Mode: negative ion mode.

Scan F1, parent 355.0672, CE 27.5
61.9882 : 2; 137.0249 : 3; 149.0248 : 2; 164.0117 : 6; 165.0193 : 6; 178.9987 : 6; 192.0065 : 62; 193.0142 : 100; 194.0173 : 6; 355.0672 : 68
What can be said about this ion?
C15H15O10-; most likely C15H16O10 as [M-H]-. No structure assigned. (p = 0.97).

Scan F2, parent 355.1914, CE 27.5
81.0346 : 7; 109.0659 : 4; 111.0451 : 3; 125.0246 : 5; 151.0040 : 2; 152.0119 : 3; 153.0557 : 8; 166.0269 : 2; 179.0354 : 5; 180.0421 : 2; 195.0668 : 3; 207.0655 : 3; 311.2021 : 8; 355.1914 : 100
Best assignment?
Assigned ions: 311.2021 C21H27O2-, 153.0557 C8H9O3-, 81.0346 C5H5O-. C22H27O4-; most likely C22H28O4 as [M-H]-. No structure assigned. Likely class: Organooxygen compounds. (p = 0.98).

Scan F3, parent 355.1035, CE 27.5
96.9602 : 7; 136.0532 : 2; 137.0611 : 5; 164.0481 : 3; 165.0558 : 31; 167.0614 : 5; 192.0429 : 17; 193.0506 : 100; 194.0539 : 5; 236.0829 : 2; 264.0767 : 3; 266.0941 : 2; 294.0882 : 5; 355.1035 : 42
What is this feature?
C16H19O9-; most likely C16H20O9 as [M-H]-. No structure assigned. (p = 0.99).

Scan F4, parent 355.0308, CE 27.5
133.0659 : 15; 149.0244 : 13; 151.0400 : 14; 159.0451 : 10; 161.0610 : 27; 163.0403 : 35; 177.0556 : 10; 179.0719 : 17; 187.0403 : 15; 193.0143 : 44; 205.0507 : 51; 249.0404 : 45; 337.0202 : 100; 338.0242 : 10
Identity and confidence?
[M-H]- of Chebulic acid (C14H12O11); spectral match. O=C(O)CC(C(=O)O)C1c2c(cc(O)c(O)c2O)C(=O)OC1C(=O)O.

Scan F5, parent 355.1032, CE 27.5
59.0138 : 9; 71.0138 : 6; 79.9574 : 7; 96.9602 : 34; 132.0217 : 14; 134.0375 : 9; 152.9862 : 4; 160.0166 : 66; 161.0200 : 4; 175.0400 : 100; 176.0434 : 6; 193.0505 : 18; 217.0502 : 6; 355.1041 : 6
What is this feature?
C16H19O9-; most likely C16H20O9 as [M-H]-. No structure assigned. Likely class: Cinnamic acids and derivatives. (p = 0.98).
Possible structures for C16H20O9 [M-H]- (probability): COc1cc(C=CC(=O)OC2C(O)OC(CO)C(O)C2O)ccc1O (0.47) | HY-N2723, COc1cc(C=CC(=O)OCC2OC(O)C(O)C(O)C2O)ccc1O (0.04) | Feruloyl Hexoside, COc1cc(C=CC(=O)OC2OC(CO)C(O)C(O)C2O)ccc1O (0.04) | something else (0.45)

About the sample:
Organism listed for the study: Syzygium hancei
Mass spectrometer: Q Exactive
Dataset: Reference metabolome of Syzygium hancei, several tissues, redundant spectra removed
